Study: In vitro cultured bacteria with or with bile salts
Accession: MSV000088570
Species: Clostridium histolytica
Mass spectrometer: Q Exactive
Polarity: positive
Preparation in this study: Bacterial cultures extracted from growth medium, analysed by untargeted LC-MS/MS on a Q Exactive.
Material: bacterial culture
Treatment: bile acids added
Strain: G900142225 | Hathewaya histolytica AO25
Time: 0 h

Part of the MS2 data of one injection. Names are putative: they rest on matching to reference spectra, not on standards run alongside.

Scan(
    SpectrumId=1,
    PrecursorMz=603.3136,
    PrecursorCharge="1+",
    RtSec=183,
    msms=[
    (86.0965,1.00,"C5H12N+"),
    (70.0655,0.96,"C4H8N+"),
    (272.1754,0.36,"C16H22N3O+"),
    (72.0810,0.32,"C4H10N+"),
    (120.0810,0.23,"C8H10N+"),
    (302.1499,0.15,"C16H20N3O3+"),
    (300.1711,0.11,"C17H22N3O2+"),
    (187.0869,0.11,"C11H11N2O+"),
    (155.0815,0.11,"C7H11N2O2+"),
    (91.8884,0.10),
    (84.0809,0.10,"C5H10N+"),
    (255.1490,0.09,"C16H19N2O+"),
    (171.1130,0.09,"C8H15N2O2+"),
    (159.0916,0.08,"C10H11N2+"),
    (130.0654,0.08,"C9H8N+"),
    (129.1025,0.08,"C6H13N2O+"),
    (273.1794,0.07),
    (87.0998,0.06),
    (136.0763,0.06,"C8H10NO+"),
    (110.0713,0.06,"C5H8N3+"),
    (272.1625,0.06),
    (304.1513,0.06,"C12H22N3O6+"),
    (365.8717,0.06),
    (376.1738,0.06),
    (127.0871,0.05,"C6H11N2O+"),
    (405.9091,0.05),
    (188.0708,0.05,"C11H10NO2+"),
    (298.3688,0.05)
]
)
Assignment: Likely formula C29H42N6O8 ([M+H]+, ion C29H43N6O8+). Likely class: Polypeptides.

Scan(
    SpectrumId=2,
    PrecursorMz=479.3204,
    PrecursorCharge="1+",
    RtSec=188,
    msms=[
    (86.0965,1.00,"C5H12N+"),
    (120.0810,0.29,"C8H10N+"),
    (173.1287,0.26,"C8H17N2O2+"),
    (201.1242,0.16,"C9H17N2O3+"),
    (70.0656,0.14,"C4H8N+"),
    (156.0811,0.11,"C11H10N+"),
    (279.1714,0.11,"C15H23N2O3+"),
    (479.3208,0.11,"precursor"),
    (366.2357,0.10,"C17H33N3NaO4+"),
    (136.0762,0.09,"C8H10NO+"),
    (301.1551,0.09),
    (144.0813,0.09,"C10H10N+"),
    (132.0812,0.08,"C9H10N+"),
    (342.1821,0.08),
    (183.0923,0.08,"C12H11N2+"),
    (129.1025,0.07,"C6H13N2O+"),
    (84.0810,0.06,"C5H10N+"),
    (191.0823,0.06),
    (87.1000,0.06),
    (207.1138,0.06),
    (72.0811,0.06,"C4H10N+"),
    (166.0865,0.05,"C9H12NO2+"),
    (130.0655,0.05,"C9H8N+"),
    (132.1023,0.05,"C6H14NO2+"),
    (159.0923,0.05,"C10H11N2+"),
    (128.1073,0.05,"C7H14NO+"),
    (188.0706,0.04,"C11H10NO2+"),
    (121.0841,0.04)
]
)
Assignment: Likely formula C23H44N4O5 ([M+Na]+, ion C23H44N4NaO5+). Another ion of the same compound would help confirm this.

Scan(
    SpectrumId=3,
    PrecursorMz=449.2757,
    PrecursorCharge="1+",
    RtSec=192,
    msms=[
    (86.0965,1.00,"C5H12N+"),
    (120.0810,0.76,"C8H10N+"),
    (233.1646,0.32,"C14H21N2O+"),
    (261.1601,0.17,"C15H21N2O2+"),
    (143.1183,0.15,"C7H15N2O+"),
    (159.0919,0.15,"C10H11N2+"),
    (205.0976,0.14,"C11H13N2O2+"),
    (177.1025,0.13,"C10H13N2O+"),
    (91.8908,0.12),
    (258.1598,0.12,"C15H20N3O+"),
    (189.1237,0.10,"C8H17N2O3+"),
    (91.8879,0.09),
    (72.0810,0.09,"C4H10N+"),
    (130.0658,0.09,"C9H8N+"),
    (129.1025,0.08,"C6H13N2O+"),
    (70.0655,0.07,"C4H8N+"),
    (245.1858,0.07,"C12H25N2O3+"),
    (170.0603,0.06,"C11H8NO+"),
    (132.1021,0.06,"C6H14NO2+"),
    (112.8459,0.06),
    (279.1699,0.06,"C15H23N2O3+"),
    (87.1000,0.05),
    (319.8283,0.05),
    (155.8762,0.05),
    (70.9324,0.05),
    (75.0739,0.04)
]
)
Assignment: Likely formula C23H36N4O5 ([M+H]+, ion C23H37N4O5+). Likely class: Polypeptides.

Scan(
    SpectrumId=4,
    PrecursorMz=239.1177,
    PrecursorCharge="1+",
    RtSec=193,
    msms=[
    (239.1178,1.00,"precursor"),
    (146.0602,0.31,"C9H8NO+ (C6H7N lost)"),
    (147.0680,0.28,"C9H9NO+•"),
    (198.0918,0.14,"C13H12NO+ (C2H3N lost)"),
    (211.1232,0.08,"C14H15N2+ (CO lost)"),
    (224.0943,0.08,"C14H12N2O+•"),
    (199.0953,0.06),
    (80.0497,0.05,"C5H6N+"),
    (100.1122,0.05),
    (177.9967,0.05),
    (130.0656,0.04,"C9H8N+"),
    (135.9208,0.04),
    (121.0415,0.04),
    (109.0653,0.04,"C7H9O+"),
    (199.8747,0.04),
    (166.0811,0.04),
    (106.1074,0.04),
    (67.0144,0.04),
    (64.0261,0.03),
    (84.9341,0.03),
    (51.9183,0.03)
]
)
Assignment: Composition C15H15N2O+; not identified further.

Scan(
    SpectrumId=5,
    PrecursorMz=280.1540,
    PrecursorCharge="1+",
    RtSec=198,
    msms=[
    (136.0760,1.00,"C8H10NO+"),
    (182.0815,0.77,"C9H12NO3+ (C6H10O lost)"),
    (165.0547,0.56,"C9H9O3+"),
    (81.0700,0.26),
    (137.0796,0.14),
    (183.0848,0.13),
    (91.8904,0.11),
    (166.0579,0.09),
    (123.0441,0.08,"C7H7O2+"),
    (71.0857,0.05,"C5H11+"),
    (147.0440,0.05,"C9H7O2+"),
    (119.0495,0.04,"C8H7O+"),
    (193.1337,0.03),
    (86.0965,0.03,"C5H12N+"),
    (91.8596,0.03),
    (82.9449,0.03),
    (100.8825,0.03),
    (80.9481,0.03),
    (274.8255,0.03),
    (91.9419,0.03),
    (50.8968,0.02),
    (56.0436,0.02)
]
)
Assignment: [M+H]+ of C15H21NO4; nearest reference O=C(CCCCC)NC(Cc1ccc(O)cc1)C(=O)O, or a close isomer.

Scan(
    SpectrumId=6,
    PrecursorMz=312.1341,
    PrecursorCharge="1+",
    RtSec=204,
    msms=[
    (312.1341,1.00,"precursor"),
    (295.1075,0.77,"C17H15N2O3+ (NH3 lost)"),
    (156.0808,0.32,"C11H10N+"),
    (188.0710,0.21,"C11H10NO2+"),
    (296.1121,0.10),
    (146.0602,0.07,"C9H8NO+"),
    (266.1298,0.05,"C16H16N3O+ (CH2O2 lost)"),
    (119.1414,0.04),
    (79.9479,0.04),
    (116.0431,0.04),
    (63.8854,0.03)
]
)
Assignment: Likely formula C17H17N3O3 ([M+H]+, ion C17H18N3O3+).

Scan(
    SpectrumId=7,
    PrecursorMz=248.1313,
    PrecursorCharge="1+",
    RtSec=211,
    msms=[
    (150.0584,1.00,"C5H12NO2S+ (C6H10O lost)"),
    (104.0529,0.63,"C4H10NS+"),
    (133.0320,0.34,"C5H9O2S+"),
    (124.0872,0.29),
    (81.0700,0.28,"C6H9+"),
    (56.0500,0.20,"C3H6N+"),
    (200.1286,0.13,"C10H18NO3+ (CH4S lost)"),
    (151.0619,0.08),
    (224.9274,0.06),
    (71.0857,0.05,"C5H11+"),
    (105.0563,0.04),
    (82.0733,0.04),
    (102.0553,0.04,"C4H8NO2+"),
    (196.9484,0.04),
    (107.0854,0.04),
    (88.9078,0.03)
]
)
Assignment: Tentative: Met-C6:0 (C11H21NO3S, [M+H]+), C(=O)(CCCCC)NC(CCSC)C(=O)O, or a close isomer.

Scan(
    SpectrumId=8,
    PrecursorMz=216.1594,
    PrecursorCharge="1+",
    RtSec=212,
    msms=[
    (72.0811,1.00,"C4H10N+"),
    (80.9480,0.79),
    (118.0864,0.61,"C5H12NO2+ (C6H10O lost)"),
    (81.0700,0.37,"C6H9+"),
    (90.9767,0.20),
    (86.0965,0.09,"C5H12N+"),
    (73.0844,0.06),
    (119.0897,0.05),
    (99.0805,0.05,"C6H11O+"),
    (71.0858,0.05,"C5H11+"),
    (170.1541,0.05,"C10H20NO+ (CH2O2 lost)"),
    (196.9416,0.03),
    (150.8301,0.03),
    (151.8252,0.02),
    (55.0547,0.02)
]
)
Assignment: Likely formula C11H21NO3 ([M+H]+, ion C11H22NO3+). Likely class: Carboxylic acids and derivatives.
Possible structures for C11H21NO3 [M+H]+ (probability): 2-(4-methylpentanoylamino)pentanoic acid, CCCC(NC(=O)CCC(C)C)C(=O)O 0.18; not listed 0.82

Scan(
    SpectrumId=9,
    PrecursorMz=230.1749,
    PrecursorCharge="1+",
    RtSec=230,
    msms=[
    (86.0965,1.00,"C5H12N+"),
    (132.1021,0.44,"C6H14NO2+ (C6H10O lost)"),
    (81.0700,0.23,"C6H9+"),
    (72.0810,0.11,"C4H10N+"),
    (184.1702,0.07,"C11H22NO+ (CH2O2 lost)"),
    (87.0999,0.06),
    (99.0805,0.05,"C6H11O+"),
    (133.1058,0.03),
    (71.0858,0.03),
    (209.1044,0.03),
    (149.1327,0.03),
    (97.0649,0.02),
    (160.9233,0.02),
    (95.0507,0.02),
    (103.9895,0.02)
]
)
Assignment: Likely formula C12H23NO3 ([M+H]+, ion C12H24NO3+). Likely class: Carboxylic acids and derivatives.

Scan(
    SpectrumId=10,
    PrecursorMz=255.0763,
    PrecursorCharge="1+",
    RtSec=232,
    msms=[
    (227.0814,1.00,"C13H11N2O2+ (CO lost)"),
    (255.0762,0.94,"precursor"),
    (228.0853,0.13),
    (89.0596,0.11),
    (128.9536,0.09),
    (169.0034,0.07),
    (80.9480,0.06),
    (51.9739,0.06),
    (130.8940,0.06)
]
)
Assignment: Likely formula C14H10N2O3 ([M+H]+, ion C14H11N2O3+).
Possible structures for C14H10N2O3 [M+H]+ (probability): 9H-Pyrido(3,4-b)indole-3-carboxylic acid, 1-acetyl-, CC(=O)c1nc(C(=O)O)cc2c1[nH]c1ccccc12 0.29; 5-methyl-4-oxo-1H-1,10-phenanthroline-2-carboxylic acid, Cc1cc2cccnc2c2[nH]c(C(=O)O)cc(=O)c12 0.04; not listed 0.67

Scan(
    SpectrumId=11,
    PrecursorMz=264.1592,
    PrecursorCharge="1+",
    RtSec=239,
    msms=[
    (120.0810,1.00,"C8H10N+ phenylalanine immonium"),
    (166.0863,0.71,"C9H12NO2+ from *NC(Cc1ccccc1)C(=O)O"),
    (81.0700,0.20),
    (128.9537,0.08),
    (121.0842,0.08),
    (167.0895,0.06),
    (99.0805,0.03,"C6H11O+ from *C(=O)CCCCC"),
    (71.0859,0.02,"C5H11+ from *CCCCC")
]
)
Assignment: Neutral formula C15H21NO3 ([M+H]+); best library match Phe-C6:0, SMILES CCCCCC(=O)NC(Cc1ccccc1)C(=O)O.

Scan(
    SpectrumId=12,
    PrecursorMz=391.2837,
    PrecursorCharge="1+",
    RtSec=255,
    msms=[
    (355.2632,1.00,"C24H35O2+ (2 H2O lost)"),
    (149.0235,0.58,"C8H5O3+"),
    (356.2665,0.31),
    (213.1640,0.23,"C16H21+"),
    (159.1169,0.16,"C12H15+"),
    (145.1014,0.11,"C11H13+"),
    (119.0858,0.11,"C9H11+"),
    (107.0856,0.11,"C8H11+"),
    (71.0858,0.10,"C5H11+"),
    (105.0700,0.10,"C8H9+"),
    (147.1171,0.09,"C11H15+"),
    (337.2526,0.09,"C24H33O+ (3 H2O lost)"),
    (199.1484,0.09,"C15H19+"),
    (133.1014,0.08,"C10H13+"),
    (81.0700,0.08,"C6H9+"),
    (161.1325,0.08,"C12H17+"),
    (95.0855,0.08,"C7H11+"),
    (57.0703,0.07),
    (121.1014,0.07,"C9H13+"),
    (109.1013,0.07,"C8H13+"),
    (245.1538,0.07,"C16H21O2+"),
    (373.2734,0.07,"C24H37O3+ (H2O lost)"),
    (319.2417,0.06,"C24H31+ (H8O4 lost)"),
    (135.1170,0.06,"C10H15+"),
    (227.1793,0.06,"C17H23+"),
    (131.0858,0.05,"C10H11+"),
    (150.0269,0.05),
    (93.0699,0.05,"C7H9+")
]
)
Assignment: [M+H-H2O]+, C24H40O5, CC(CCC(=O)O)C1CCC2C3C(O)CC4CC(O)CCC4(C)C3CC(O)C12C, cholic acid [level 2] A positional isomer or stereoisomer could give the same spectrum. Class: Steroids and steroid derivatives.

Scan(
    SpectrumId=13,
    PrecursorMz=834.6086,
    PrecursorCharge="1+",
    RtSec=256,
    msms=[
    (355.2632,1.00,"C24H35O2+"),
    (373.2737,0.59,"C24H37O3+"),
    (356.2665,0.24),
    (374.2771,0.16),
    (426.3214,0.12,"C24H44NO5+"),
    (337.2527,0.07,"C24H33O+"),
    (245.1536,0.05,"C16H21O2+"),
    (319.2422,0.05,"C24H31+"),
    (213.1640,0.04,"C16H21+"),
    (159.1169,0.03),
    (427.3246,0.03),
    (391.2844,0.03),
    (199.1486,0.03),
    (227.1795,0.03),
    (227.1431,0.02),
    (209.1328,0.02),
    (241.1952,0.02),
    (145.1015,0.02)
]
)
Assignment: Composition C48H84NO10+; not identified further.

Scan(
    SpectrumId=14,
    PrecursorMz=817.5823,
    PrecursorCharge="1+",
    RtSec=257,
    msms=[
    (355.2632,1.00,"C24H35O2+"),
    (373.2737,0.36,"C24H37O3+"),
    (356.2665,0.24),
    (374.2770,0.09),
    (213.1640,0.07,"C16H21+"),
    (337.2527,0.06,"C24H33O+"),
    (319.2420,0.05,"C24H31+"),
    (245.1536,0.05,"C16H21O2+"),
    (159.1169,0.05,"C12H15+"),
    (145.1014,0.04,"C11H13+"),
    (199.1486,0.04),
    (227.1430,0.04),
    (227.1794,0.03),
    (209.1327,0.03),
    (147.1171,0.03),
    (241.1951,0.03),
    (119.0857,0.03),
    (107.0856,0.02),
    (95.0855,0.02),
    (247.1693,0.02),
    (133.1015,0.02),
    (161.1324,0.02),
    (81.0700,0.02),
    (185.1328,0.02),
    (105.0701,0.02),
    (259.1694,0.02)
]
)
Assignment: Composition C48H81O10+; not identified further. Likely class: Steroids and steroid derivatives.
Possible structures for C24H40O5 [2M+H]+ (probability): cholic acid, CC(CCC(=O)O)C1CCC2C3C(O)CC4CC(O)CCC4(C)C3CC(O)C12C 0.30; not listed 0.70

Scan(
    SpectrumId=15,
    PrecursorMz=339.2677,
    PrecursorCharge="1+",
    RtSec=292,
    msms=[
    (339.2683,1.00,"precursor"),
    (321.2575,0.83,"C24H33+ (H2O lost)"),
    (322.2609,0.20),
    (199.1488,0.19,"C15H19+"),
    (227.1797,0.17,"C17H23+"),
    (211.1482,0.13,"C16H19+"),
    (145.1014,0.13,"C11H13+"),
    (81.0701,0.12,"C6H9+"),
    (85.0649,0.11,"C5H9O+"),
    (213.1644,0.10,"C16H21+"),
    (265.1940,0.10),
    (131.0860,0.10,"C10H11+"),
    (147.1172,0.10,"C11H15+"),
    (105.0700,0.09,"C8H9+"),
    (297.8595,0.08),
    (121.1015,0.08,"C9H13+"),
    (127.0185,0.08),
    (95.0855,0.08,"C7H11+"),
    (320.6920,0.08),
    (176.9194,0.08),
    (175.1488,0.07,"C13H19+"),
    (135.1169,0.07,"C10H15+"),
    (248.8737,0.07),
    (242.8410,0.07),
    (63.9990,0.07),
    (258.2478,0.07),
    (223.7944,0.07),
    (215.1794,0.07,"C16H23+")
]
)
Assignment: Ion formula probably C24H35O+.

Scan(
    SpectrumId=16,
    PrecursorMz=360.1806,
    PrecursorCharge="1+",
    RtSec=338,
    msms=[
    (163.0753,1.00,"C10H11O2+"),
    (105.0336,0.39,"C7H5O+"),
    (164.0789,0.12),
    (90.9766,0.05),
    (91.8902,0.02)
]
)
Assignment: Composition C20H26NO5+; not identified further. Another ion of the same compound would help confirm this.

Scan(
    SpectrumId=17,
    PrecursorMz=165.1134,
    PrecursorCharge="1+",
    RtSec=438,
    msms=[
    (124.0872,1.00,"C6H10N3+ (C2H3N lost)"),
    (125.0824,0.55,"C5H9N4+ (C3H4 lost)"),
    (120.0809,0.21),
    (165.1135,0.18,"precursor"),
    (148.0871,0.12,"C8H10N3+ (NH3 lost)"),
    (83.0605,0.12,"C4H7N2+ (C4H6N2 lost)"),
    (122.0714,0.12,"C6H8N3+ (C2H5N lost)"),
    (107.0605,0.08,"C6H7N2+ (C2H6N2 lost)"),
    (123.0792,0.08),
    (123.0667,0.04,"C5H7N4+ (C3H6 lost)"),
    (123.0918,0.04),
    (59.0608,0.04),
    (81.0449,0.04),
    (109.0762,0.03),
    (111.0917,0.03),
    (56.0500,0.03),
    (70.0654,0.03),
    (138.1029,0.03),
    (97.0760,0.02),
    (85.0762,0.02),
    (98.0713,0.02),
    (68.0498,0.02),
    (149.0825,0.02),
    (110.0714,0.02)
]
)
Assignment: Composition C8H13N4+; not identified further.

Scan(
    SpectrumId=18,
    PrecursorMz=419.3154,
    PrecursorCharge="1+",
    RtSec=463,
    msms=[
    (149.0234,1.00,"C8H5O3+"),
    (71.0858,0.99,"C5H11+"),
    (85.1013,0.64,"C6H13+"),
    (57.0704,0.51,"C4H9+"),
    (150.0267,0.10),
    (72.0891,0.05),
    (86.1046,0.05),
    (58.0738,0.03),
    (160.1765,0.03),
    (186.0293,0.03),
    (56.9000,0.02),
    (89.9663,0.02),
    (117.0048,0.02),
    (91.0640,0.02),
    (78.9538,0.02),
    (54.9328,0.02)
]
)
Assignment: Formula only (level 4): C26H42O4, [M+H]+.

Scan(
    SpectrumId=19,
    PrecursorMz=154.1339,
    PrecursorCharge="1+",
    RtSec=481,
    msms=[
    (112.0870,1.00,"C5H10N3+ (C3H6 lost)"),
    (110.0714,0.59,"C5H8N3+ (C3H8 lost)"),
    (111.0918,0.53,"C6H11N2+ (C2H5N lost)"),
    (138.1029,0.43,"C7H12N3+ (CH4 lost)"),
    (95.0604,0.39,"C5H7N2+ (C3H9N lost)"),
    (136.0873,0.36),
    (97.0761,0.35,"C5H9N2+ (C3H7N lost)"),
    (114.1027,0.30,"C5H12N3+ (C3H4 lost)"),
    (109.0762,0.28,"C6H9N2+ (C2H7N lost)"),
    (70.0654,0.26,"C4H8N+ (C4H8N2 lost)"),
    (154.1341,0.25,"precursor"),
    (72.0811,0.21,"C4H10N+ (C4H6N2 lost)"),
    (69.0451,0.21,"C3H5N2+ (C5H11N lost)"),
    (85.0761,0.18,"C4H9N2+ (C4H7N lost)"),
    (71.0606,0.17,"C3H7N2+ (C5H9N lost)"),
    (137.1077,0.16,"C8H13N2+ (NH3 lost)"),
    (58.0656,0.13,"C3H8N+ (C5H8N2 lost)"),
    (83.0605,0.13,"C4H7N2+ (C4H9N lost)"),
    (56.0499,0.12,"C3H6N+ (C5H10N2 lost)"),
    (111.0792,0.12),
    (96.0808,0.11,"C6H10N+ (C2H6N2 lost)"),
    (113.1073,0.11,"C6H13N2+ (C2H3N lost)"),
    (59.0609,0.10,"C2H7N2+ (C6H9N lost)"),
    (113.0904,0.10),
    (113.0710,0.09),
    (68.0499,0.09,"C4H6N+ (C4H10N2 lost)"),
    (127.0504,0.08),
    (112.0507,0.07)
]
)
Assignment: Likely formula C8H15N3 ([M+H]+, ion C8H16N3+).

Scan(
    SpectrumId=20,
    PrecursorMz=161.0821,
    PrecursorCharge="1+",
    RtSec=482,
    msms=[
    (121.0636,1.00,"C6H7N3+•"),
    (120.0558,0.82,"C6H6N3+ (C2H3N lost)"),
    (161.0822,0.78,"precursor"),
    (80.0371,0.41,"C4H4N2+•"),
    (122.0714,0.40,"C6H8N3+ (C2HN lost)"),
    (136.0872,0.24),
    (93.0448,0.23,"C5H5N2+ (C3H4N2 lost)"),
    (82.0527,0.23),
    (54.0343,0.22,"C3H4N+"),
    (79.0292,0.22,"C4H3N2+ (C4H6N2 lost)"),
    (138.0665,0.21),
    (81.0449,0.19,"C4H5N2+ (C4H4N2 lost)"),
    (123.0792,0.18),
    (134.0715,0.13,"C7H8N3+ (HCN lost)"),
    (68.0498,0.11),
    (95.0604,0.09,"C5H7N2+ (C3H2N2 lost)"),
    (97.0761,0.07),
    (133.0638,0.06),
    (119.0606,0.06,"C7H7N2+ (CH2N2 lost)"),
    (96.0444,0.06),
    (140.0821,0.05),
    (67.0294,0.04),
    (139.0743,0.04),
    (159.0664,0.04),
    (66.0342,0.03),
    (111.0555,0.03),
    (119.0479,0.03),
    (107.0604,0.03)
]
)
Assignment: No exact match. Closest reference: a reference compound, CCc1noc(C2CN=CNC2)n1 ([M+H-H2O]+ 163.0978), shifted by -2.0157 (-H2). That gives C8H9N4+. The scaffold is a hypothesis.

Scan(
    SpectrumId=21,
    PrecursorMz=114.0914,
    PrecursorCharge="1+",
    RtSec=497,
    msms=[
    (114.0915,1.00,"precursor"),
    (70.0654,0.43,"C4H8N+ (C2H4O lost)"),
    (72.0810,0.36,"C4H10N+ (C2H2O lost)"),
    (73.0763,0.30),
    (91.0005,0.29),
    (90.0008,0.27),
    (58.0656,0.25,"C3H8N+ (C3H4O lost)"),
    (83.0605,0.22),
    (99.0061,0.18),
    (96.0808,0.15,"C6H10N+ (H2O lost)"),
    (56.0500,0.14,"C3H6N+ (C3H6O lost)"),
    (97.0761,0.11),
    (100.0059,0.09),
    (69.0702,0.07,"C5H9+ (CH3NO lost)"),
    (74.0603,0.07,"C3H8NO+ (C3H4 lost)"),
    (79.0544,0.06,"C6H7+ (H2O + NH3 lost)"),
    (55.0547,0.06,"C4H7+ (C2H5NO lost)"),
    (71.0606,0.06),
    (95.0605,0.06),
    (69.0450,0.06),
    (74.0966,0.06),
    (59.0370,0.06),
    (54.0343,0.06,"C3H4N+ (C3H8O lost)"),
    (67.0294,0.05),
    (71.0293,0.05),
    (86.0601,0.04,"C4H8NO+ (C2H4 lost)"),
    (72.0446,0.04,"C3H6NO+ (C3H6 lost)"),
    (60.0449,0.04,"C2H6NO+ (C4H6 lost)")
]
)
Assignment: Composition C6H12NO+; not identified further.
